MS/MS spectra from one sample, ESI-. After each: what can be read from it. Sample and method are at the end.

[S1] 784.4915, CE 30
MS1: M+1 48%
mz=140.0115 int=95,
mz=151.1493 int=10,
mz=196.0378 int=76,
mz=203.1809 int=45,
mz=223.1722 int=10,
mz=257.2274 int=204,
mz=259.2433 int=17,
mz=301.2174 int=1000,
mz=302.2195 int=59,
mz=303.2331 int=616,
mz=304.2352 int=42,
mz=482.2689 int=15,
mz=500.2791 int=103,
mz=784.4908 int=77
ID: Fragments are those of a phosphatidylethanolamine. Mass fits PE 20:4_20:5, C45H72NO8P, as [M-H]-. Chain lengths come from the fragments; sn-positions and double-bond positions are open. tR 7.8 min.
Peaks:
  784.4908 = C45H71NO8P- precursor
  500.2791 = C25H43NO7P-
  303.2331 = C20H31O2-
  301.2174 = C20H29O2-
  257.2274 = C19H29-
  203.1809 = C15H23-
  196.0378 = C5H11NO5P-
  140.0115 = C2H7NO4P-

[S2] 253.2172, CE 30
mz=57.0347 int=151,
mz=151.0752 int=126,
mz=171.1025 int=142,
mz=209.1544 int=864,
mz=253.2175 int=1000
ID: Ion formula C16H29O2-; adduct and structure open. May be an in-source fragment. tR 7.8 min.
Peaks:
  253.2175 = C16H29O2- precursor
  209.1544 = C13H21O2-
  57.0347 = C3H5O-

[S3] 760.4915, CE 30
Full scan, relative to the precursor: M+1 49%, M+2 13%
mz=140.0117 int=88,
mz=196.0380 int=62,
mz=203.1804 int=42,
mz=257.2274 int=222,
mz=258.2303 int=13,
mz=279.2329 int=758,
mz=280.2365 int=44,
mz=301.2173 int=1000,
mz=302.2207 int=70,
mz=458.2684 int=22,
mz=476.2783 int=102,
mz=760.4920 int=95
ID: Lipid: PE 18:2_20:5 (C43H72NO8P, [M-H]-). tR 8.6 min.
Peaks:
  760.4920 = C43H71NO8P- precursor
  476.2783 = C23H43NO7P-
  301.2173 = C20H29O2-
  279.2329 = C18H31O2-
  257.2274 = C19H29-
  203.1804 = C15H23-
  196.0380 = C5H11NO5P-
  140.0117 = C2H7NO4P-

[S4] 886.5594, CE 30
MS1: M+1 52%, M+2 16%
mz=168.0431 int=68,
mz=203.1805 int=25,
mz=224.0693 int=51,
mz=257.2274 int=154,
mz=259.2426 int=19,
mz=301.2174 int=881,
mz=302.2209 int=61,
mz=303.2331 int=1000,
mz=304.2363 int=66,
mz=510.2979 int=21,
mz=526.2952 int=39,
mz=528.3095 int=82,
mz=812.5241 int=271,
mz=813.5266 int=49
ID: Fragments are those of a phosphatidylcholine. Mass fits PC 20:4_20:5, C48H78NO8P, as [M+CH3COO]-. tR 7.3 min.
Peaks:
  812.5241 = C47H75NO8P-
  528.3095 = C27H47NO7P-
  303.2331 = C20H31O2-
  301.2174 = C20H29O2-
  257.2274 = C19H29-
  224.0693 = C7H15NO5P-
  168.0431 = C4H11NO4P-

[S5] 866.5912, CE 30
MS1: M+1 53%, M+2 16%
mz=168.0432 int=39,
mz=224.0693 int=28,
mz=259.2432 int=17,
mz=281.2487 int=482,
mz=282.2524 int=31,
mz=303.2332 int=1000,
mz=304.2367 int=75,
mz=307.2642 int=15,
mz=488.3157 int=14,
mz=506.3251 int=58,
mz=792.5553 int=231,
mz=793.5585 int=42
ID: phosphatidylcholine; PC 18:1_20:4; C46H82NO8P; [M+CH3COO]-. tR 10.5 min.
Peaks:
  792.5553 = C45H79NO8P-
  506.3251 = C25H49NO7P-
  303.2332 = C20H31O2-
  281.2487 = C18H33O2-

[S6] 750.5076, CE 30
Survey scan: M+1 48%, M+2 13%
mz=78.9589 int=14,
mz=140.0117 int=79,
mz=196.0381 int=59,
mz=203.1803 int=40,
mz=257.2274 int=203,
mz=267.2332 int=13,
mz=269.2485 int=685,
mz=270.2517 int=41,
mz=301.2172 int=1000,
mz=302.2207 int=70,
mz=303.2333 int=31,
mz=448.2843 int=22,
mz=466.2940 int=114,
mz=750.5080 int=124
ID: Lipid: PE 17:0_20:5 (C42H74NO8P, [M-H]-). tR 11.0 min.
Peaks:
  750.5080 = C42H73NO8P- precursor
  466.2940 = C22H45NO7P-
  301.2172 = C20H29O2-
  269.2485 = C17H33O2-
  257.2274 = C19H29-
  196.0381 = C5H11NO5P-
  140.0117 = C2H7NO4P-

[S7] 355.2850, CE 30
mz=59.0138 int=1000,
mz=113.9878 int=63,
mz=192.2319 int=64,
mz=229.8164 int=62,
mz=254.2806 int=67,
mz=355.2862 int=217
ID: Ion formula C21H39O4-; adduct and structure open. tR 3.2 min.
Peaks:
  355.2862 = C21H39O4- precursor
  59.0138 = C2H3O2-

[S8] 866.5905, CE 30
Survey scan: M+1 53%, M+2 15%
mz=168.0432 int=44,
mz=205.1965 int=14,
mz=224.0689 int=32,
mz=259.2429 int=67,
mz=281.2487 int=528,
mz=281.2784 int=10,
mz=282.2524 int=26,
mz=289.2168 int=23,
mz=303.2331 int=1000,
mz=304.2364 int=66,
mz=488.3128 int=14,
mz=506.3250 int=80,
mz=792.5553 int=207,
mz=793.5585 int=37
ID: Fragments are those of a phosphatidylcholine. Mass fits PC 18:1_20:4, C46H82NO8P, as [M+CH3COO]-. tR 11.0 min.
Peaks:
  792.5553 = C45H79NO8P-
  506.3250 = C25H49NO7P-
  303.2331 = C20H31O2-
  281.2487 = C18H33O2-
  259.2429 = C19H31-
  168.0432 = C4H11NO4P-

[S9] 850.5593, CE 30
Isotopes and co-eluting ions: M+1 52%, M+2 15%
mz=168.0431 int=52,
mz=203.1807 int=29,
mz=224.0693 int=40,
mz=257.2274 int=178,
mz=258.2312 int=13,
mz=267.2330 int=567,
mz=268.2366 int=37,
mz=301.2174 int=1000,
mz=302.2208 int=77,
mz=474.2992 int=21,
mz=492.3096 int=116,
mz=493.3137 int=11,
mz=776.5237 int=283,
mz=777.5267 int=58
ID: [M+CH3COO]- of PC 17:1_20:5, C45H78NO8P (rule-based lipid annotation). tR 8.8 min.
Peaks:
  776.5237 = C44H75NO8P-
  492.3096 = C24H47NO7P-
  301.2174 = C20H29O2-
  267.2330 = C17H31O2-
  257.2274 = C19H29-
  168.0431 = C4H11NO4P-

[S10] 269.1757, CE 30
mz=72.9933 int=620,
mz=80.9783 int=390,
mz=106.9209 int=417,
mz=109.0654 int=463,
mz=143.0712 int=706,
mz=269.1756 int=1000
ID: Ion formula C15H25O4-; adduct and structure open. tR 5.9 min.
Peaks:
  269.1756 = C15H25O4- precursor
  143.0712 = C7H11O3-
  109.0654 = C7H9O-
  72.9933 = C2HO3-

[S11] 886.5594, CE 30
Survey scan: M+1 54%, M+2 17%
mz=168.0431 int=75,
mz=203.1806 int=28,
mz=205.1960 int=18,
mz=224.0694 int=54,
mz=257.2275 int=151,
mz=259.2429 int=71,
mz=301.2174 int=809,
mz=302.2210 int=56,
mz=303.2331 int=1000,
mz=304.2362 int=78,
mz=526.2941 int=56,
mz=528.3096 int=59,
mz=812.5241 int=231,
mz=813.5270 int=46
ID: Lipid: PC 20:4_20:5 (C48H78NO8P, [M+CH3COO]-). tR 7.7 min.
Peaks:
  812.5241 = C47H75NO8P-
  528.3096 = C27H47NO7P-
  526.2941 = C27H45NO7P-
  303.2331 = C20H31O2-
  301.2174 = C20H29O2-
  259.2429 = C19H31-
  257.2275 = C19H29-
  224.0694 = C7H15NO5P-
  168.0431 = C4H11NO4P-

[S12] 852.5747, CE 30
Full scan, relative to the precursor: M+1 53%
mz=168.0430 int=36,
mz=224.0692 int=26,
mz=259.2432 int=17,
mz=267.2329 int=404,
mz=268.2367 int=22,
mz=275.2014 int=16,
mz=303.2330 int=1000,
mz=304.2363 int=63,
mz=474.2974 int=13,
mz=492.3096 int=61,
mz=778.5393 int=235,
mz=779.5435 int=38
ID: Level 3: PC 17:1_20:4 | C45H80NO8P | [M+CH3COO]-. tR 9.8 min.
Peaks:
  778.5393 = C44H77NO8P-
  492.3096 = C24H47NO7P-
  303.2330 = C20H31O2-
  267.2329 = C17H31O2-

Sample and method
Sample origin: Caenorhabditis elegans
Acquired on: Thermo Orbitrap ID-X Tribrid
Preparation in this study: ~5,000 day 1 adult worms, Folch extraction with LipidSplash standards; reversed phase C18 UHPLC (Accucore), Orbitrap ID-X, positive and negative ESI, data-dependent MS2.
Genotype: wild type
Medium: NGM plates with OP50, 51 mM NaCl
Method: negative mode lipidomics, C18
Material: whole worms (day 1 adults)
Time: day 1 adult
Title: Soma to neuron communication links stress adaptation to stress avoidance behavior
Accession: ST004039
